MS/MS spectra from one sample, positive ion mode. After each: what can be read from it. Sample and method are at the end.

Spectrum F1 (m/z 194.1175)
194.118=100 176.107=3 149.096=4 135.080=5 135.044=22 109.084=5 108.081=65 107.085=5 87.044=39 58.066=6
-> Composition C11H16NO2+; not identified further. Estimated probability 0.99. Eluted at 25 s.
Peaks:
58.066 C3H8N+ (C8H8O2 lost)
87.044 C4H7O2+ (C7H9N lost)
107.085 C8H11+ (C3H5NO2 lost)
108.081 C7H10N+ (C4H6O2 lost)
135.044 C8H7O2+ (C3H9N lost)
149.096 C10H13O+ (CH3NO lost)
176.107 C11H14NO+ (H2O lost)
194.118 precursor

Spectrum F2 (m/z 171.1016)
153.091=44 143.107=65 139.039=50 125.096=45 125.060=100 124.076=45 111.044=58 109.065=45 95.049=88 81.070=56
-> Composition C9H15O3+; not identified further. Estimated probability 1.00. Eluted at 29 s.
Peaks:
81.070 C6H9+ (C3H6O3 lost)
95.049 C6H7O+ (C3H8O2 lost)
109.065 C7H9O+ (C2H6O2 lost)
111.044 C6H7O2+ (C3H8O lost)
125.060 C7H9O2+ (C2H6O lost)
143.107 C8H15O2+ (CO lost)
153.091 C9H13O2+ (H2O lost)

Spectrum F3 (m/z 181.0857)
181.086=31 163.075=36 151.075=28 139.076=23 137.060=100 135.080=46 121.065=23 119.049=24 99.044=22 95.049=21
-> Composition C10H13O3+; not identified further. Estimated probability 1.00. Eluted at 35 s.
Peaks:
95.049 C6H7O+ (C4H6O2 lost)
99.044 C5H7O2+ (C5H6O lost)
119.049 C8H7O+ (C2H6O2 lost)
121.065 C8H9O+ (C2H4O2 lost)
137.060 C8H9O2+ (C2H4O lost)
139.076 C8H11O2+ (C2H2O lost)
151.075 C9H11O2+ (CH2O lost)
163.075 C10H11O2+ (H2O lost)
181.086 precursor

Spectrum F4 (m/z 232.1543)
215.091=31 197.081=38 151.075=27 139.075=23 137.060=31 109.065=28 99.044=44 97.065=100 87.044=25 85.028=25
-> Likely formula C11H18O4 ([M+NH4]+, ion C11H22NO4+). Estimated probability 0.93. Eluted at 47 s.
Peaks:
85.028 C4H5O2+ (C7H17NO2 lost)
87.044 C4H7O2+ (C7H15NO2 lost)
97.065 C6H9O+ (C5H13NO3 lost)
99.044 C5H7O2+ (C6H15NO2 lost)
109.065 C7H9O+ (C4H13NO3 lost)
137.060 C8H9O2+ (C3H13NO2 lost)
139.075 C8H11O2+ (C3H11NO2 lost)
151.075 C9H11O2+ (C2H11NO2 lost)

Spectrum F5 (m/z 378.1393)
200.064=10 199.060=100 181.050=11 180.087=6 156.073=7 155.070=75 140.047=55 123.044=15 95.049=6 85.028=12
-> [M+NH4]+ of C15H20O10: Glucosyringic acid, COc1cc(C(=O)O)cc(OC)c1OC1OC(CO)C(O)C(O)C1O, or an isomer much like it. Likely class: Tannins. Estimated probability 0.94. Eluted at 48 s.
Peaks:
85.028 C4H5O2+
95.049 C6H7O+
123.044 C7H7O2+
140.047 C7H8O3+•
155.070 C8H11O3+
180.087 C6H14NO5+ (C9H10O5 lost)
181.050 C9H9O4+ (C6H15NO6 lost)
199.060 C9H11O5+ (C6H13NO5 lost)
Possible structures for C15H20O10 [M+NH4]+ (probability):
0.40 Glucosyringic acid, COc1cc(C(=O)O)cc(OC)c1OC1OC(CO)C(O)C(O)C1O
0.12 Benzoic acid + 1O, 2MeO, O-Hex, COc1cc(C(=O)OC2OC(CO)C(O)C(O)C2O)cc(OC)c1O
0.48 something else

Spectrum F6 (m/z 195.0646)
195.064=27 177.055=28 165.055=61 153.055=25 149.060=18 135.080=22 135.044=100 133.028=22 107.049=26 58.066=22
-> Likely formula C10H10O4 ([M+H]+, ion C10H11O4+). Estimated probability 0.79. Eluted at 48 s.
Peaks:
107.049 C7H7O+ (C3H4O3 lost)
133.028 C8H5O2+ (C2H6O2 lost)
135.044 C8H7O2+ (C2H4O2 lost)
149.060 C9H9O2+ (CH2O2 lost)
153.055 C8H9O3+ (C2H2O lost)
165.055 C9H9O3+ (CH2O lost)
177.055 C10H9O3+ (H2O lost)
195.064 precursor

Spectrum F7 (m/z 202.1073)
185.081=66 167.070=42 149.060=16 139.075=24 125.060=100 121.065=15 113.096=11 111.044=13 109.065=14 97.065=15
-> Composition C9H16NO4+; not identified further. Estimated probability 1.00. Eluted at 49 s.
Peaks:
97.065 C6H9O+ (C3H7NO3 lost)
109.065 C7H9O+ (C2H7NO3 lost)
111.044 C6H7O2+ (C3H9NO2 lost)
113.096 C7H13O+ (C2H3NO3 lost)
121.065 C8H9O+ (CH7NO3 lost)
125.060 C7H9O2+ (C2H7NO2 lost)
139.075 C8H11O2+ (CH5NO2 lost)
149.060 C9H9O2+ (2 H2O + NH3 lost)
167.070 C9H11O3+ (H2O + NH3 lost)
185.081 C9H13O4+ (NH3 lost)

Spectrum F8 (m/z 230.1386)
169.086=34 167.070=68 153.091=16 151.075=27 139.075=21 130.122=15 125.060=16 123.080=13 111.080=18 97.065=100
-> Likely formula C11H16O4 ([M+NH4]+, ion C11H20NO4+). Estimated probability 0.97. Eluted at 49 s.
Peaks:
97.065 C6H9O+ (C5H11NO3 lost)
111.080 C7H11O+ (C4H9NO3 lost)
125.060 C7H9O2+ (C4H11NO2 lost)
139.075 C8H11O2+ (C3H9NO2 lost)
151.075 C9H11O2+ (C2H9NO2 lost)
153.091 C9H13O2+ (C2H7NO2 lost)
167.070 C9H11O3+ (C2H9NO lost)
169.086 C9H13O3+ (C2H7NO lost)

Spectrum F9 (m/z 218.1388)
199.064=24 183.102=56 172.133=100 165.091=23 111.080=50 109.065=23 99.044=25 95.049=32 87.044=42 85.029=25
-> Composition C10H20NO4+; not identified further. Likely class: Carboxylic acids and derivatives. Estimated probability 1.00. Eluted at 51 s.
Peaks:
85.029 C4H5O2+ (C6H15NO2 lost)
87.044 C4H7O2+ (C6H13NO2 lost)
95.049 C6H7O+ (C4H13NO3 lost)
99.044 C5H7O2+ (C5H13NO2 lost)
109.065 C7H9O+ (C3H11NO3 lost)
111.080 C7H11O+ (C3H9NO3 lost)
165.091 C10H13O2+ (2 H2O + NH3 lost)
172.133 C9H18NO2+ (CH2O2 lost)
183.102 C10H15O3+ (H2O + NH3 lost)

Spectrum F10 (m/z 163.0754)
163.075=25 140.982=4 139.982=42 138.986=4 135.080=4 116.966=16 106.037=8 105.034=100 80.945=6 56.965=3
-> Composition C10H11O2+; not identified further. Estimated probability 1.00. Eluted at 66 s.
Peaks:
105.034 C7H5O+ (C3H6O lost)
163.075 precursor
Possible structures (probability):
0.30 Benzoylacetone, CC(=O)CC(=O)c1ccccc1 as [M+H]+
0.04 2-hydroxypropyl benzoate, CC(O)COC(=O)c1ccccc1 as [M+H-H2O]+
0.66 something else

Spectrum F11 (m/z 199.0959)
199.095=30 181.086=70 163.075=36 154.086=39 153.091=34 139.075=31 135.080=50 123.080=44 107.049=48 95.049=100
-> Likely formula C10H14O4 ([M+H]+, ion C10H15O4+). Estimated probability 0.90. Eluted at 67 s.
Peaks:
95.049 C6H7O+ (C4H8O3 lost)
107.049 C7H7O+ (C3H8O3 lost)
139.075 C8H11O2+ (C2H4O2 lost)
153.091 C9H13O2+ (CH2O2 lost)
163.075 C10H11O2+ (2 H2O lost)
181.086 C10H13O3+ (H2O lost)
199.095 precursor

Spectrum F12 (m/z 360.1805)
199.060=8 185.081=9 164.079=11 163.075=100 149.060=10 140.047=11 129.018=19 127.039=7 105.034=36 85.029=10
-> Likely formula C20H22O5 ([M+NH4]+, ion C20H26NO5+). Likely class: Benzene and substituted derivatives. Estimated probability 0.91. Eluted at 67 s.
Peaks:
85.029 C4H5O2+
105.034 C7H5O+
127.039 C6H7O3+
129.018 C5H5O4+
140.047 C7H8O3+•
149.060 C9H9O2+
163.075 C10H11O2+ (C10H15NO3 lost)
185.081 C9H13O4+ (C11H13NO lost)
199.060 C9H11O5+ (C11H15N lost)
Possible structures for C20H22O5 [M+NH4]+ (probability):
0.30 Di(propylene glycol) dibenzoate, CC(COCC(C)OC(=O)c1ccccc1)OC(=O)c1ccccc1
0.14 2-(2-benzoyloxypropoxy)propyl benzoate, CC(COC(=O)c1ccccc1)OCC(C)OC(=O)c1ccccc1
0.08 3-(3-benzoyloxypropoxy)propyl benzoate, O=C(OCCCOCCCOC(=O)c1ccccc1)c1ccccc1
0.07 2-(1-benzoyloxypropan-2-yloxy)propyl benzoate, CC(COC(=O)c1ccccc1)OC(C)COC(=O)c1ccccc1
0.41 something else

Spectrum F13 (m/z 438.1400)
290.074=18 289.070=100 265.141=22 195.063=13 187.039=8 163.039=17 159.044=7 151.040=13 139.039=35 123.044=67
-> Likely formula C20H20O10 ([M+NH4]+, ion C20H24NO10+). Estimated probability 0.97. Eluted at 69 s.
Peaks:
123.044 C7H7O2+
139.039 C7H7O3+
151.040 C8H7O3+
159.044 C10H7O2+
163.039 C9H7O3+
187.039 C11H7O3+
289.070 C15H13O6+ (C5H11NO4 lost)

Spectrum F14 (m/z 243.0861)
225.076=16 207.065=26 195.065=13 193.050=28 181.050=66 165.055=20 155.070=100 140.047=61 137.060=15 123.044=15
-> Likely formula C11H14O6 ([M+H]+, ion C11H15O6+). Likely class: Organooxygen compounds. Estimated probability 0.99. Eluted at 70 s.
Peaks:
123.044 C7H7O2+ (C4H8O4 lost)
137.060 C8H9O2+ (C3H6O4 lost)
140.047 C7H8O3+•
155.070 C8H11O3+ (C3H4O3 lost)
165.055 C9H9O3+ (C2H6O3 lost)
181.050 C9H9O4+ (C2H6O2 lost)
193.050 C10H9O4+ (CH6O2 lost)
195.065 C10H11O4+ (CH4O2 lost)
207.065 C11H11O4+ (2 H2O lost)
225.076 C11H13O5+ (H2O lost)
Possible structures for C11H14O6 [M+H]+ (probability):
0.48 2,3-dihydroxy-1-(4-hydroxy-3,5-dimethoxyphenyl)propan-1-one, COc1cc(C(=O)C(O)CO)cc(OC)c1O
0.04 methyl 2-hydroxy-2-(4-hydroxy-3,5-dimethoxyphenyl)acetate, COC(=O)C(O)c1cc(OC)c(O)c(OC)c1
0.48 something else

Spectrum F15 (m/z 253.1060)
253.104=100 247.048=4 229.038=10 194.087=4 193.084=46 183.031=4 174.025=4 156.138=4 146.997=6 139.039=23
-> Likely formula C11H18O5 ([M+Na]+, ion C11H18NaO5+). Estimated probability 0.91. Eluted at 73 s.
Peaks:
139.039 C7H7O3+ (C4H11NaO2 lost)
193.084 C9H14NaO3+ (C2H4O2 lost)
253.104 precursor

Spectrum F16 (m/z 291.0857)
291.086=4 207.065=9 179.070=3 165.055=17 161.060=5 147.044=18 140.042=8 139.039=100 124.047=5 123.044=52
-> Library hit: epicatechin; C15H14O6; [M+H]+; Oc1cc(O)c2c(c1)OC(c1ccc(O)c(O)c1)C(O)C2. The spectrum does not separate it from 3`,4,4`,5,7-Pentahydroxyflavan (Oc1cc(O)c2c(c1)OC(c1ccc(O)c(O)c1)CC2O). Eluted at 73 s.
Peaks:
123.044 C7H7O2+ (C8H8O4 lost)
139.039 C7H7O3+ (C8H8O3 lost)
147.044 C9H7O2+ (C6H8O4 lost)
161.060 C10H9O2+ (C5H6O4 lost)
165.055 C9H9O3+ (C6H6O3 lost)
179.070 C10H11O3+ (C5H4O3 lost)
207.065 C11H11O4+ (C4H4O2 lost)
291.086 precursor

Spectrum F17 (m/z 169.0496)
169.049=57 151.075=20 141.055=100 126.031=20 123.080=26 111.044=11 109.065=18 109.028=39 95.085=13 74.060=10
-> Likely formula C8H8O4 ([M+H]+, ion C8H9O4+). Estimated probability 0.96. Eluted at 75 s.
Peaks:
109.028 C6H5O2+ (C2H4O2 lost)
111.044 C6H7O2+ (C2H2O2 lost)
126.031 C6H6O3+•
141.055 C7H9O3+ (CO lost)
169.049 precursor
Possible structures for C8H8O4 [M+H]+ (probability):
0.18 2,6-Dimethoxyquinone, COC1=CC(=O)C=C(OC)C1=O
0.14 2,5-Dimethoxy-1,4-benzoquinone, COC1=CC(=O)C(OC)=CC1=O
0.05 4,5-dimethoxycyclohexa-3,5-diene-1,2-dione, COC1=CC(=O)C(=O)C=C1OC
0.04 3,5-dimethoxycyclohexa-3,5-diene-1,2-dione, COC1=CC(=O)C(=O)C(OC)=C1
0.59 something else

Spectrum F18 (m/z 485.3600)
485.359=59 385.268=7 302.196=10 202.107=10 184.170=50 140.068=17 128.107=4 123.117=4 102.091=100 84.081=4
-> Likely formula C26H48N2O6 ([M+H]+, ion C26H49N2O6+). Estimated probability 0.96. Eluted at 76 s.
Peaks:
84.081 C5H10N+
102.091 C5H12NO+
123.117 C9H15+
128.107 C7H14NO+
184.170 C11H22NO+
202.107 C9H16NO4+
302.196 C15H28NO5+ (C11H21NO lost)
385.268 C20H37N2O5+ (C6H12O lost)
485.359 precursor
Possible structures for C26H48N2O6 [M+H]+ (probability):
0.49 CC1(C)CC(OC(=O)CCC(=O)OC2CC(C)(C)N(CCO)C(C)(C)C2)CC(C)(C)N1CCO
0.05 CCON1C(C)(C)CC(OC(=O)CCC(=O)OC2CC(C)(C)N(OCC)C(C)(C)C2)CC1(C)C
0.46 something else

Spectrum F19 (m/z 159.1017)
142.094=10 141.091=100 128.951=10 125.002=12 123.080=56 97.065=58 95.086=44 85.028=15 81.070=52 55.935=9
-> Likely formula C8H14O3 ([M+H]+, ion C8H15O3+). Estimated probability 0.91. Eluted at 77 s.
Peaks:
81.070 C6H9+ (C2H6O3 lost)
85.028 C4H5O2+ (C4H10O lost)
95.086 C7H11+ (CH2O2 + H2O lost)
97.065 C6H9O+ (C2H6O2 lost)
141.091 C8H13O2+ (H2O lost)

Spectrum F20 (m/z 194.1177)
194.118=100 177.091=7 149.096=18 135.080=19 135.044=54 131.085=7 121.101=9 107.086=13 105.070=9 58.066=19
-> Composition C11H16NO2+; not identified further. Estimated probability 1.00. Eluted at 83 s.
Peaks:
105.070 C8H9+ (C3H7NO2 lost)
107.086 C8H11+ (C3H5NO2 lost)
131.085 C10H11+ (CH5NO2 lost)
135.044 C8H7O2+ (C3H9N lost)
149.096 C10H13O+ (CH3NO lost)
177.091 C11H13O2+ (NH3 lost)
194.118 precursor

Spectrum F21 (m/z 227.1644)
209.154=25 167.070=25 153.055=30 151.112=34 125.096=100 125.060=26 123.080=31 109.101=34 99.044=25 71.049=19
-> Likely formula C13H22O3 ([M+H]+, ion C13H23O3+). Estimated probability 0.99. Eluted at 89 s.
Peaks:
71.049 C4H7O+ (C9H16O2 lost)
99.044 C5H7O2+ (C8H16O lost)
109.101 C8H13+ (C5H10O3 lost)
125.060 C7H9O2+ (C6H14O lost)
151.112 C10H15O+ (C3H8O2 lost)
209.154 C13H21O2+ (H2O lost)

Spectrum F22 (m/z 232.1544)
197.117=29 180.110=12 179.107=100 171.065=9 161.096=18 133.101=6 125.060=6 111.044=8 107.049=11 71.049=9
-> Likely formula C11H18O4 ([M+NH4]+, ion C11H22NO4+). Estimated probability 0.99. Eluted at 90 s.
Peaks:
71.049 C4H7O+ (C7H15NO3 lost)
107.049 C7H7O+ (C4H15NO3 lost)
111.044 C6H7O2+ (C5H15NO2 lost)
125.060 C7H9O2+ (C4H13NO2 lost)
133.101 C10H13+ (CH9NO4 lost)
161.096 C11H13O+ (H9NO3 lost)
179.107 C11H15O2+ (2 H2O + NH3 lost)
197.117 C11H17O3+ (H2O + NH3 lost)

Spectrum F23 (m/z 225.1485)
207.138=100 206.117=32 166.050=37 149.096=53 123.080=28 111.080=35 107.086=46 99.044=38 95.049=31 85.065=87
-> Composition C13H21O3+; not identified further. Estimated probability 1.00. Eluted at 95 s.
Peaks:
85.065 C5H9O+ (C8H12O2 lost)
95.049 C6H7O+ (C7H14O2 lost)
99.044 C5H7O2+ (C8H14O lost)
107.086 C8H11+ (C5H10O3 lost)
111.080 C7H11O+ (C6H10O2 lost)
149.096 C10H13O+ (C3H8O2 lost)
207.138 C13H19O2+ (H2O lost)

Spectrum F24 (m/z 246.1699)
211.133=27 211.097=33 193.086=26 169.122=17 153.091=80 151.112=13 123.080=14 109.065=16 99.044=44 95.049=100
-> Likely formula C12H20O4 ([M+NH4]+, ion C12H24NO4+). Estimated probability 0.94. Eluted at 96 s.
Peaks:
95.049 C6H7O+ (C6H17NO3 lost)
99.044 C5H7O2+ (C7H17NO2 lost)
109.065 C7H9O+ (C5H15NO3 lost)
151.112 C10H15O+ (C2H9NO3 lost)
153.091 C9H13O2+ (C3H11NO2 lost)
169.122 C10H17O2+ (C2H7NO2 lost)
211.133 C12H19O3+ (H2O + NH3 lost)

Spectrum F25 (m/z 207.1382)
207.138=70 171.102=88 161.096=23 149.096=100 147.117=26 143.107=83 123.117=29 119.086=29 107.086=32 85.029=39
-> Composition C13H19O2+; not identified further. Estimated probability 1.00. Eluted at 102 s.
Peaks:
85.029 C4H5O2+ (C9H14 lost)
107.086 C8H11+ (C5H8O2 lost)
119.086 C9H11+ (C4H8O2 lost)
123.117 C9H15+ (C4H4O2 lost)
143.107 C8H15O2+ (C5H4 lost)
147.117 C11H15+ (C2H4O2 lost)
149.096 C10H13O+ (C3H6O lost)
161.096 C11H13O+ (C2H6O lost)
207.138 precursor

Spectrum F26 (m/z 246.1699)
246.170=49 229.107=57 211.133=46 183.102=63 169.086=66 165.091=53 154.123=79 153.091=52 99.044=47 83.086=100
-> Composition C12H24NO4+; not identified further. Estimated probability 0.99. Eluted at 111 s.
Peaks:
83.086 C6H11+ (C6H13NO4 lost)
99.044 C5H7O2+ (C7H17NO2 lost)
153.091 C9H13O2+ (C3H11NO2 lost)
154.123 C9H16NO+ (C3H8O3 lost)
165.091 C10H13O2+ (C2H11NO2 lost)
169.086 C9H13O3+ (C3H11NO lost)
183.102 C10H15O3+ (C2H9NO lost)
211.133 C12H19O3+ (H2O + NH3 lost)
246.170 precursor

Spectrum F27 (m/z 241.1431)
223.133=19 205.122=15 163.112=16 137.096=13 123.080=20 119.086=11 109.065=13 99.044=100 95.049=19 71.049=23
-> Composition C13H21O4+; not identified further. Estimated probability 0.99. Eluted at 115 s.
Peaks:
71.049 C4H7O+ (C9H14O3 lost)
95.049 C6H7O+ (C7H14O3 lost)
99.044 C5H7O2+ (C8H14O2 lost)
109.065 C7H9O+ (C6H12O3 lost)
119.086 C9H11+ (C4H10O4 lost)
137.096 C9H13O+ (C4H8O3 lost)
163.112 C11H15O+ (C2H6O3 lost)
205.122 C13H17O2+ (2 H2O lost)
223.133 C13H19O3+ (H2O lost)
Possible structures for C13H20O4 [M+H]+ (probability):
0.10 tridecane-2,5,8,11-tetrone, CCC(=O)CCC(=O)CCC(=O)CCC(C)=O
0.06 tridecane-2,5,8,12-tetrone, CC(=O)CCCC(=O)CCC(=O)CCC(C)=O
0.06 tridecane-2,5,9,12-tetrone, CC(=O)CCC(=O)CCCC(=O)CCC(C)=O
0.78 something else

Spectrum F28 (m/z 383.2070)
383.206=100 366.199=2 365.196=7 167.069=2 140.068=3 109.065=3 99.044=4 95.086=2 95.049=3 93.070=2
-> Ion C20H31O7+; neutral C20H30O7, RDBE 6; structure open. Eluted at 116 s.
Peaks:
93.070 C7H9+
95.049 C6H7O+
95.086 C7H11+
99.044 C5H7O2+
109.065 C7H9O+
167.069 C9H11O3+
365.196 C20H29O6+ (H2O lost)
383.206 precursor

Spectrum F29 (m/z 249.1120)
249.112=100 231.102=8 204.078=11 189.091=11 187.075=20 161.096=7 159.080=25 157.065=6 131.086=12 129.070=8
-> Composition C14H17O4+; not identified further. Estimated probability 1.00. Eluted at 117 s.
Peaks:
129.070 C10H9+ (C4H8O4 lost)
131.086 C10H11+ (C4H6O4 lost)
157.065 C11H9O+ (C3H8O3 lost)
159.080 C11H11O+ (C3H6O3 lost)
161.096 C11H13O+ (C3H4O3 lost)
187.075 C12H11O2+ (C2H6O2 lost)
189.091 C12H13O2+ (C2H4O2 lost)
204.078 C12H12O3+•
231.102 C14H15O3+ (H2O lost)
249.112 precursor

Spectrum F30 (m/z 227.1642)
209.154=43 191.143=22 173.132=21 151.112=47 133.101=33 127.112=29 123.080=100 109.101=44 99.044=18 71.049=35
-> Composition C13H23O3+; not identified further. Estimated probability 1.00. Eluted at 117 s.
Peaks:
71.049 C4H7O+ (C9H16O2 lost)
99.044 C5H7O2+ (C8H16O lost)
109.101 C8H13+ (C5H10O3 lost)
127.112 C8H15O+ (C5H8O2 lost)
133.101 C10H13+ (C3H10O3 lost)
151.112 C10H15O+ (C3H8O2 lost)
173.132 C13H17+ (3 H2O lost)
191.143 C13H19O+ (2 H2O lost)
209.154 C13H21O2+ (H2O lost)

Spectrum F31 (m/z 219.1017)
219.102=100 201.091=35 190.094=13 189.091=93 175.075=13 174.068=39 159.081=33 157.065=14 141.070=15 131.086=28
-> Composition C13H15O3+; not identified further. Estimated probability 1.00. Eluted at 118 s.
Peaks:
131.086 C10H11+ (C3H4O3 lost)
141.070 C11H9+ (C2H6O3 lost)
157.065 C11H9O+ (C2H6O2 lost)
159.081 C11H11O+ (C2H4O2 lost)
174.068 C11H10O2+•
175.075 C11H11O2+ (C2H4O lost)
189.091 C12H13O2+ (CH2O lost)
201.091 C13H13O2+ (H2O lost)
219.102 precursor

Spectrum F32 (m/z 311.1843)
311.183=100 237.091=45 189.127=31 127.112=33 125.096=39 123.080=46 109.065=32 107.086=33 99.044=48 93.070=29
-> Composition C17H27O5+; not identified further. This ion alone may not settle the call. Estimated probability 0.94. Eluted at 122 s.
Peaks:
93.070 C7H9+
99.044 C5H7O2+
107.086 C8H11+
109.065 C7H9O+
127.112 C8H15O+ (C9H12O4 lost)
189.127 C13H17O+ (C4H10O4 lost)
311.183 precursor

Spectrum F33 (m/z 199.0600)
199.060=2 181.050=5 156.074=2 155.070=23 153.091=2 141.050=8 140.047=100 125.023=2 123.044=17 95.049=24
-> Level 2: Syringic acid | C9H10O5 | [M+H]+ | COc1cc(C(=O)O)cc(OC)c1O. Eluted at 123 s.
Peaks:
95.049 C6H7O+ (C3H4O4 lost)
123.044 C7H7O2+ (C2H4O3 lost)
125.023 C6H5O3+ (C3H6O2 lost)
140.047 C7H8O3+•
155.070 C8H11O3+ (CO2 lost)
181.050 C9H9O4+ (H2O lost)
199.060 precursor

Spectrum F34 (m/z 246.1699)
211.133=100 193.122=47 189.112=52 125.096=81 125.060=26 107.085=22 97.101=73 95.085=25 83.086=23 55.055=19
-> Likely formula C12H20O4 ([M+NH4]+, ion C12H24NO4+). Estimated probability 0.99. Eluted at 125 s.
Peaks:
55.055 C4H7+ (C8H17NO4 lost)
83.086 C6H11+ (C6H13NO4 lost)
95.085 C7H11+ (C5H13NO4 lost)
97.101 C7H13+ (C5H11NO4 lost)
107.085 C8H11+ (C4H13NO4 lost)
125.060 C7H9O2+ (C5H15NO2 lost)
189.112 C9H17O4+ (C3H7N lost)
193.122 C12H17O2+ (2 H2O + NH3 lost)
211.133 C12H19O3+ (H2O + NH3 lost)

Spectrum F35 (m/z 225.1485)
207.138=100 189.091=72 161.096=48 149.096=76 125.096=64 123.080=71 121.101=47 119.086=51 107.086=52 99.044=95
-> Composition C13H21O3+; not identified further. Estimated probability 1.00. Eluted at 125 s.
Peaks:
99.044 C5H7O2+ (C8H14O lost)
107.086 C8H11+ (C5H10O3 lost)
119.086 C9H11+ (C4H10O3 lost)
149.096 C10H13O+ (C3H8O2 lost)
161.096 C11H13O+ (C2H8O2 lost)
207.138 C13H19O2+ (H2O lost)

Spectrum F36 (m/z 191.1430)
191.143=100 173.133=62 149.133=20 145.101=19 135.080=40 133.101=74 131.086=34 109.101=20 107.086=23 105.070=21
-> Composition C13H19O+; not identified further. Estimated probability 1.00. Eluted at 127 s.
Peaks:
105.070 C8H9+ (C5H10O lost)
107.086 C8H11+ (C5H8O lost)
109.101 C8H13+ (C5H6O lost)
131.086 C10H11+ (C3H8O lost)
133.101 C10H13+ (C3H6O lost)
145.101 C11H13+ (C2H6O lost)
149.133 C11H17+ (C2H2O lost)
173.133 C13H17+ (H2O lost)
191.143 precursor

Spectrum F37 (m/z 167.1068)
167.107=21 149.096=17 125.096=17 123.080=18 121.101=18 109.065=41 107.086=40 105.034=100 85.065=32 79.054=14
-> Composition C10H15O2+; not identified further. Estimated probability 1.00. Eluted at 133 s.
Peaks:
79.054 C6H7+ (C4H8O2 lost)
85.065 C5H9O+ (C5H6O lost)
105.034 C7H5O+ (C3H10O lost)
107.086 C8H11+ (C2H4O2 lost)
109.065 C7H9O+ (C3H6O lost)
149.096 C10H13O+ (H2O lost)
167.107 precursor

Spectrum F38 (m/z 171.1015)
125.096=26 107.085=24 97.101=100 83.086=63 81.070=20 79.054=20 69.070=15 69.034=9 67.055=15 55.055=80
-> Composition C9H15O3+; not identified further. Likely class: Lactones. Estimated probability 1.00. Eluted at 134 s.
Peaks:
55.055 C4H7+ (C5H8O3 lost)
67.055 C5H7+ (C4H8O3 lost)
69.034 C4H5O+ (C5H10O2 lost)
69.070 C5H9+ (C4H6O3 lost)
79.054 C6H7+ (C3H8O3 lost)
81.070 C6H9+ (C3H6O3 lost)
83.086 C6H11+ (C3H4O3 lost)
97.101 C7H13+ (C2H2O3 lost)
107.085 C8H11+ (CH2O2 + H2O lost)

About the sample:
Organism or sample type: Homo sapiens
Acquired on: Q Exactive
Run details: material: oral cavity swab; method: C18 reverse phase, positive ESI, Q Exactive; time: day 0; extract: ethanol-water (9:1)
